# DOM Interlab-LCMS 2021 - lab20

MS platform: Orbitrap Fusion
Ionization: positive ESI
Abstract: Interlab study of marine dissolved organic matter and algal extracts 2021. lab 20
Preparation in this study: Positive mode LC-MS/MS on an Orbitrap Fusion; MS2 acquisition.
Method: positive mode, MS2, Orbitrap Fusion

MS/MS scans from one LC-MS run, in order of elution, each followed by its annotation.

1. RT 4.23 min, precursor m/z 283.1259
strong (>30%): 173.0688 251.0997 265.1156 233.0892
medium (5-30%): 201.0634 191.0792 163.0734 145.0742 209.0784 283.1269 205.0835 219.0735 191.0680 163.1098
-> The ion is C13H19N2O5+. Confidence 1.00.
Annotated peaks: 145.0742 = C9H9N2+; 163.0734 = C10H11O2+; 163.1098 = C11H15O+; 173.0688 = C10H9N2O+; 191.0680 = C11H11O3+; 191.0792 = C10H11N2O2+; 201.0634 = C11H9N2O2+; 205.0835 = C12H13O3+; 209.0784 = C11H13O4+; 219.0735 = C11H11N2O3+; 233.0892 = C12H13N2O3+; 251.0997 = C12H15N2O4+; 265.1156 = C13H17N2O4+; 283.1269 = C13H19N2O5+ (precursor)

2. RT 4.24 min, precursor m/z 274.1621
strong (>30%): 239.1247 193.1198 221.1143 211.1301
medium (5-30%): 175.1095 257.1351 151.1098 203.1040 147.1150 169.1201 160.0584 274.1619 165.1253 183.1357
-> The ion is C13H24NO5+. Confidence 1.00.
Annotated peaks: 147.1150 = C11H15+; 151.1098 = C10H15O+; 160.0584 = C6H10NO4+; 165.1253 = C11H17O+; 169.1201 = C10H17O2+; 175.1095 = C12H15O+; 183.1357 = C11H19O2+; 193.1198 = C12H17O2+; 203.1040 = C13H15O2+; 211.1301 = C12H19O3+; 221.1143 = C13H17O3+; 239.1247 = C13H19O4+; 257.1351 = C13H21O5+; 274.1619 = C13H24NO5+ (precursor)

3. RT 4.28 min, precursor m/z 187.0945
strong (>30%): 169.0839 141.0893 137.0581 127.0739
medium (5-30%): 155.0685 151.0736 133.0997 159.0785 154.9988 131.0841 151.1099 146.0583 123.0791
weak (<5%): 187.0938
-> C9H15O4+; most likely C9H14O4 as [M+H]+. No structure assigned. Confidence 0.96.
Annotated peaks: 123.0791 = C8H11O+; 127.0739 = C7H11O2+; 137.0581 = C8H9O2+; 141.0893 = C8H13O2+; 151.0736 = C9H11O2+; 155.0685 = C8H11O3+; 169.0839 = C9H13O3+; 187.0938 = C9H15O4+ (precursor)

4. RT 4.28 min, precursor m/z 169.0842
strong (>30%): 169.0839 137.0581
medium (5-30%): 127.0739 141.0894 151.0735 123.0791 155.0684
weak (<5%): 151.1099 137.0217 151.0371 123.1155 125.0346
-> The ion is C9H13O3+. This ion alone may not settle the call. Confidence 0.98. Possibly an in-source product of 3.
Annotated peaks: 123.0791 = C8H11O+; 127.0739 = C7H11O2+; 137.0581 = C8H9O2+; 141.0894 = C8H13O2+; 151.0735 = C9H11O2+; 155.0684 = C8H11O3+; 169.0839 = C9H13O3+ (precursor)

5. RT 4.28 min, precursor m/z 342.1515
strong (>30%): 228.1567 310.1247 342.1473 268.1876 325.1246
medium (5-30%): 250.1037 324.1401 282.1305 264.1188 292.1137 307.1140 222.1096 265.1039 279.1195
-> The ion is C16H24NO7+. Confidence 0.97.
Annotated peaks: 222.1096 = C12H16NO3+; 228.1567 = C12H22NO3+; 250.1037 = C13H16NO4+; 265.1039 = C14H17O5+; 279.1195 = C15H19O5+; 282.1305 = C14H20NO5+; 292.1137 = C15H18NO5+; 307.1140 = C16H19O6+; 310.1247 = C15H20NO6+; 324.1401 = C16H22NO6+; 325.1246 = C16H21O7+; 342.1473 = C16H24NO7+ (precursor)

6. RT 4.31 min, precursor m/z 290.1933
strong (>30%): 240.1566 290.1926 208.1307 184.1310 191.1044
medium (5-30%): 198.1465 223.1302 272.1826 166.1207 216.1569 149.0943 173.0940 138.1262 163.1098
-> C14H28NO5+; most likely C14H27NO5 as [M+H]+. No structure assigned. Confidence 0.87.
Annotated peaks: 138.1262 = C9H16N+; 149.0943 = C10H13O+; 163.1098 = C11H15O+; 173.0940 = C12H13O+; 184.1310 = C10H18NO2+; 191.1044 = C12H15O2+; 198.1465 = C11H20NO2+; 208.1307 = C12H18NO2+; 216.1569 = C11H22NO3+; 223.1302 = C13H19O3+; 240.1566 = C13H22NO3+; 272.1826 = C14H26NO4+; 290.1926 = C14H28NO5+ (precursor)

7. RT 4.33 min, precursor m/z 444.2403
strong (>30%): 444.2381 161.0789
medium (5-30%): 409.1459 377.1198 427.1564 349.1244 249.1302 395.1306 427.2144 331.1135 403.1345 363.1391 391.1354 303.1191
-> No annotation.

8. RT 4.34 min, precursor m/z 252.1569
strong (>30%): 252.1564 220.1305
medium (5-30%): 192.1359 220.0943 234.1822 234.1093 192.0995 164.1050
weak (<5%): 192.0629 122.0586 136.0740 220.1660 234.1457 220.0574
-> C14H22NO3+; most likely C14H21NO3 as [M+H]+. No structure assigned. Confidence 0.93.
Annotated peaks: 122.0586 = C7H8NO+; 136.0740 = C8H10NO+; 164.1050 = C10H14NO+; 192.0995 = C11H14NO2+; 192.1359 = C12H18NO+; 220.1305 = C13H18NO2+; 234.1457 = C14H20NO2+; 252.1564 = C14H22NO3+ (precursor)
Structure candidates for C14H21NO3 [M+H]+, most likely first: COC(=O)CCCCCCCc1ccc(O)cn1 (in silico) (0.10); something else (0.90)

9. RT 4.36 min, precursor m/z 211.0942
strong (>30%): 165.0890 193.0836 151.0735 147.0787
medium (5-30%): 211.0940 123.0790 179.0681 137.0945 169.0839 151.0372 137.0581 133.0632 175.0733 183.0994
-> The ion is C11H15O4+. Confidence 1.00.
Annotated peaks: 123.0790 = C8H11O+; 133.0632 = C9H9O+; 137.0581 = C8H9O2+; 137.0945 = C9H13O+; 147.0787 = C10H11O+; 151.0372 = C8H7O3+; 151.0735 = C9H11O2+; 165.0890 = C10H13O2+; 169.0839 = C9H13O3+; 175.0733 = C11H11O2+; 179.0681 = C10H11O3+; 183.0994 = C10H15O3+; 193.0836 = C11H13O3+; 211.0940 = C11H15O4+ (precursor)

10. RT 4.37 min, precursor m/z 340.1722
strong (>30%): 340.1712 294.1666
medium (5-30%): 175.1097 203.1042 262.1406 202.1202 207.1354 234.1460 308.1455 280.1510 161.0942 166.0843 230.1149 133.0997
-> C17H26NO6+; most likely C17H25NO6 as [M+H]+. No structure assigned. Likely class: Carboxylic acids and derivatives. Confidence 0.96.
Annotated peaks: 133.0997 = C10H13+; 161.0942 = C11H13O+; 166.0843 = C9H12NO2+; 175.1097 = C12H15O+; 202.1202 = C13H16NO+; 203.1042 = C13H15O2+; 207.1354 = C13H19O2+; 230.1149 = C14H16NO2+; 234.1460 = C14H20NO2+; 262.1406 = C15H20NO3+; 280.1510 = C15H22NO4+; 294.1666 = C16H24NO4+; 308.1455 = C16H22NO5+; 340.1712 = C17H26NO6+ (precursor)

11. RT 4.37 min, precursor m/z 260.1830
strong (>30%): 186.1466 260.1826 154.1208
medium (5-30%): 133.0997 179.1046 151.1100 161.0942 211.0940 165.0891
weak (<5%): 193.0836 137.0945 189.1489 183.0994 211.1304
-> The ion is C13H26NO4+. Confidence 0.99.
Annotated peaks: 133.0997 = C10H13+; 151.1100 = C10H15O+; 154.1208 = C9H16NO+; 161.0942 = C11H13O+; 165.0891 = C10H13O2+; 179.1046 = C11H15O2+; 186.1466 = C10H20NO2+; 260.1826 = C13H26NO4+ (precursor)

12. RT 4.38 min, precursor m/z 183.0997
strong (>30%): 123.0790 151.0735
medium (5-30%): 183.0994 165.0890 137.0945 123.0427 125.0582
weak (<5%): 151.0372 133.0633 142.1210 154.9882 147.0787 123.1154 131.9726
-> The ion is C10H15O3+. Confidence 1.00.
Annotated peaks: 123.0427 = C7H7O2+; 123.0790 = C8H11O+; 125.0582 = C7H9O2+; 137.0945 = C9H13O+; 151.0735 = C9H11O2+; 165.0890 = C10H13O2+; 183.0994 = C10H15O3+ (precursor)

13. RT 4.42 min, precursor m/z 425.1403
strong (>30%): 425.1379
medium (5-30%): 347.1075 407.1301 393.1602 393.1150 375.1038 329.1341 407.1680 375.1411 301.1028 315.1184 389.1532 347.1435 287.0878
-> The ion is C20H25O10+. Confidence 0.99.
Annotated peaks: 287.0878 = C16H15O5+; 301.1028 = C17H17O5+; 315.1184 = C18H19O5+; 329.1341 = C19H21O5+; 347.1075 = C18H19O7+; 375.1038 = C19H19O8+; 407.1301 = C20H23O9+; 425.1379 = C20H25O10+ (precursor)

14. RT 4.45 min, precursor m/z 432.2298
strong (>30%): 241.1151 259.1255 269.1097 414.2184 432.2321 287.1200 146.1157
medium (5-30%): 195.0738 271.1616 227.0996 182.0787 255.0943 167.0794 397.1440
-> C19H34N3O8+; most likely C19H33N3O8 as [M+H]+. No structure assigned. Likely class: Polypeptides. Confidence 0.95.
Annotated peaks: 146.1157 = C7H16NO2+; 167.0794 = C8H11N2O2+; 182.0787 = C9H12NO3+; 195.0738 = C9H11N2O3+; 227.0996 = C10H15N2O4+; 241.1151 = C11H17N2O4+; 255.0943 = C11H15N2O5+; 259.1255 = C11H19N2O5+; 269.1097 = C12H17N2O5+; 271.1616 = C13H23N2O4+; 287.1200 = C12H19N2O6+; 414.2184 = C19H32N3O7+; 432.2321 = C19H34N3O8+ (precursor)

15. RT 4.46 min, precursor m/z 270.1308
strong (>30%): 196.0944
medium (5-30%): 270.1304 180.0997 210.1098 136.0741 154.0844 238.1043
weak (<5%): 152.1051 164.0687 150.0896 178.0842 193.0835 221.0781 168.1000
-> The ion is C13H20NO5+. Confidence 1.00.
Annotated peaks: 136.0741 = C8H10NO+; 152.1051 = C9H14NO+; 154.0844 = C8H12NO2+; 164.0687 = C9H10NO2+; 180.0997 = C10H14NO2+; 196.0944 = C10H14NO3+; 210.1098 = C11H16NO3+; 238.1043 = C12H16NO4+; 270.1304 = C13H20NO5+ (precursor)

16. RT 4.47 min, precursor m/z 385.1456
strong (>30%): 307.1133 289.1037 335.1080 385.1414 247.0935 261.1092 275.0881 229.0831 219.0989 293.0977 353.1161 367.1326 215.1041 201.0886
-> Unknown.

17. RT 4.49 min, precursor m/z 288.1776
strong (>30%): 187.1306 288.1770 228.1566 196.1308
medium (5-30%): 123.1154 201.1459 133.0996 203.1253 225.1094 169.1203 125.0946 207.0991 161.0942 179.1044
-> The ion is C14H26NO5+. Confidence 1.00.
Annotated peaks: 123.1154 = C9H15+; 125.0946 = C8H13O+; 133.0996 = C10H13+; 161.0942 = C11H13O+; 169.1203 = C10H17O2+; 179.1044 = C11H15O2+; 187.1306 = C10H19O3+; 196.1308 = C11H18NO2+; 201.1459 = C11H21O3+; 203.1253 = C10H19O4+; 207.0991 = C12H15O3+; 225.1094 = C12H17O4+; 228.1566 = C12H22NO3+; 288.1770 = C14H26NO5+ (precursor)

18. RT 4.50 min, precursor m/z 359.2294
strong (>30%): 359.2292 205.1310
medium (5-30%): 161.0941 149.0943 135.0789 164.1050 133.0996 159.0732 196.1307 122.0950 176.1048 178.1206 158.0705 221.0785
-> Best ion formula, uncertain: C21H31N2O3+. Confidence 0.72.
Annotated peaks: 122.0950 = C8H12N+; 133.0996 = C10H13+; 135.0789 = C9H11O+; 149.0943 = C10H13O+; 158.0705 = C11H10O+•; 161.0941 = C11H13O+; 164.1050 = C10H14NO+; 176.1048 = C11H14NO+; 178.1206 = C11H16NO+; 196.1307 = C11H18NO2+; 205.1310 = C12H17N2O+; 359.2292 = C21H31N2O3+ (precursor)

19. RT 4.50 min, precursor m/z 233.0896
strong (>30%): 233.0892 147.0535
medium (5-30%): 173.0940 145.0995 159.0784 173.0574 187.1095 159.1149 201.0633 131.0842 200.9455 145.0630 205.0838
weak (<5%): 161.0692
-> C12H13N2O3+; most likely C12H12N2O3 as [M+H]+. No structure assigned. Confidence 0.93.
Annotated peaks: 131.0842 = C10H11+; 145.0630 = C10H9O+; 145.0995 = C11H13+; 147.0535 = C8H7N2O+; 159.0784 = C11H11O+; 161.0692 = C9H9N2O+; 173.0574 = C11H9O2+; 201.0633 = C11H9N2O2+; 233.0892 = C12H13N2O3+ (precursor)

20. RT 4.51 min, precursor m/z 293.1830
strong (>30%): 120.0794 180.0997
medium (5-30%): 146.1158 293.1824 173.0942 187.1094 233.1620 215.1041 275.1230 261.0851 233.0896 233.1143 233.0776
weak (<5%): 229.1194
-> C16H25N2O3+; most likely C16H24N2O3 as [M+H]+. No structure assigned. Likely class: Carboxylic acids and derivatives. Confidence 0.98.
Annotated peaks: 120.0794 = C8H10N+; 146.1158 = C7H16NO2+; 173.0942 = C12H13O+; 180.0997 = C10H14NO2+; 187.1094 = C13H15O+; 215.1041 = C14H15O2+; 229.1194 = C15H17O2+; 233.1143 = C14H17O3+; 233.1620 = C14H21N2O+; 293.1824 = C16H25N2O3+ (precursor)

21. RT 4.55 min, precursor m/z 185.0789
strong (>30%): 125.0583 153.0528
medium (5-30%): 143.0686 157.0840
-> The ion is C9H13O4+. Confidence 1.00.
Annotated peaks: 125.0583 = C7H9O2+; 143.0686 = C7H11O3+; 153.0528 = C8H9O3+; 157.0840 = C8H13O3+

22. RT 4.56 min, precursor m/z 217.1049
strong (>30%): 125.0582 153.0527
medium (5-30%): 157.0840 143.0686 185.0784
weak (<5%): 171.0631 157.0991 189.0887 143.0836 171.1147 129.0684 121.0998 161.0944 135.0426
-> C10H17O5+; most likely C10H16O5 as [M+H]+. No structure assigned. Confidence 0.95.
Annotated peaks: 125.0582 = C7H9O2+; 143.0686 = C7H11O3+; 153.0527 = C8H9O3+; 157.0840 = C8H13O3+; 171.0631 = C8H11O4+; 185.0784 = C9H13O4+
Structure candidates for C10H16O5 [M+H]+, most likely first: dimethyl 4-oxooctanedioate, COC(=O)CCCC(=O)CCC(=O)OC (0.06); dimethyl 3-acetylhexanedioate, COC(=O)CCC(CC(=O)OC)C(C)=O (0.04); something else (0.90)

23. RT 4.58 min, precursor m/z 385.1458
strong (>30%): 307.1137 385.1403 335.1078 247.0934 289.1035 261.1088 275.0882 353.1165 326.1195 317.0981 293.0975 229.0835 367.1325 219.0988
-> No annotation.

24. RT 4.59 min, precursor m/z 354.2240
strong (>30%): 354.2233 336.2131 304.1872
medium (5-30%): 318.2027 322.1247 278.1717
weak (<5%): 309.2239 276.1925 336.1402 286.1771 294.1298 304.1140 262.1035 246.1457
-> The ion is C19H32NO5+. Confidence 0.97.
Annotated peaks: 276.1925 = C17H26NO2+; 278.1717 = C16H24NO3+; 286.1771 = C18H24NO2+; 304.1872 = C18H26NO3+; 318.2027 = C19H28NO3+; 336.2131 = C19H30NO4+; 354.2233 = C19H32NO5+ (precursor)

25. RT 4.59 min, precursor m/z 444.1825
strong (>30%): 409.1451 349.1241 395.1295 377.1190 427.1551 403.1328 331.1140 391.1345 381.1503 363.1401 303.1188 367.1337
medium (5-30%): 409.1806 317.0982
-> The ion is C20H30NO10+. Confidence 0.99.
Annotated peaks: 303.1188 = C17H19O5+; 317.0982 = C17H17O6+; 331.1140 = C18H19O6+; 349.1241 = C18H21O7+; 363.1401 = C19H23O7+; 367.1337 = C18H23O8+; 377.1190 = C19H21O8+; 381.1503 = C19H25O8+; 391.1345 = C20H23O8+; 395.1295 = C19H23O9+; 409.1451 = C20H25O9+; 427.1551 = C20H27O10+

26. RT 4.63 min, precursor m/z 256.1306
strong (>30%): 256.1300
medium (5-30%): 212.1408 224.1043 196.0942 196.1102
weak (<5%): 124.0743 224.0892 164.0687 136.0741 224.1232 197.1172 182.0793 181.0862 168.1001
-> The ion is C16H18NO2+. Confidence 0.99.
Annotated peaks: 124.0743 = C7H10NO+; 136.0741 = C8H10NO+; 164.0687 = C9H10NO2+; 168.1001 = C9H14NO2+; 196.1102 = C14H14N+; 197.1172 = C14H15N+•; 212.1408 = C15H18N+; 224.1043 = C15H14NO+; 256.1300 = C16H18NO2+ (precursor)

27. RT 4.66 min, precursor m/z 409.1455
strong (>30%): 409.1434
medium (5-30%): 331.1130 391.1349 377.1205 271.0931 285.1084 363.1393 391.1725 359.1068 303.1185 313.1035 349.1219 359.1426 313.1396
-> The ion is C20H25O9+. Confidence 1.00.
Annotated peaks: 271.0931 = C16H15O4+; 285.1084 = C17H17O4+; 303.1185 = C17H19O5+; 313.1035 = C18H17O5+; 313.1396 = C19H21O4+; 331.1130 = C18H19O6+; 363.1393 = C19H23O7+; 391.1349 = C20H23O8+; 409.1434 = C20H25O9+ (precursor)

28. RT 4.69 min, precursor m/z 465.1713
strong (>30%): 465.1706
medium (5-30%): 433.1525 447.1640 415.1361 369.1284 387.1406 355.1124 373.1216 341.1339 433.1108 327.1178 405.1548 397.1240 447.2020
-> Unknown.

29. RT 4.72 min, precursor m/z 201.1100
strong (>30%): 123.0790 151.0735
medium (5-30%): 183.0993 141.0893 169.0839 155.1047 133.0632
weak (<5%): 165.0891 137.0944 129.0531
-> The ion is C10H17O4+. Confidence 1.00.
Annotated peaks: 123.0790 = C8H11O+; 133.0632 = C9H9O+; 141.0893 = C8H13O2+; 151.0735 = C9H11O2+; 155.1047 = C9H15O2+; 165.0891 = C10H13O2+; 169.0839 = C9H13O3+; 183.0993 = C10H15O3+

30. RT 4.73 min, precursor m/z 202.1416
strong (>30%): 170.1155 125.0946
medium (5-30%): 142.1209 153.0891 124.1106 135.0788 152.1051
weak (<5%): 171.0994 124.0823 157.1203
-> C10H20NO3+; most likely C10H19NO3 as [M+H]+. No structure assigned. Confidence 0.95.
Annotated peaks: 124.1106 = C8H14N+; 125.0946 = C8H13O+; 135.0788 = C9H11O+; 142.1209 = C8H16NO+; 152.1051 = C9H14NO+; 153.0891 = C9H13O2+; 170.1155 = C9H16NO2+; 171.0994 = C9H15O3+
Structure candidates for C10H19NO3 [M+H]+, most likely first: methyl 9-amino-9-oxononanoate, COC(=O)CCCCCCCC(N)=O (0.42); 10-amino-10-oxodecanoic acid, NC(=O)CCCCCCCCC(=O)O (0.03); 8-amino-3,6-dimethyl-8-oxooctanoic acid, CC(CCC(C)CC(=O)O)CC(N)=O (0.03); something else (0.52)
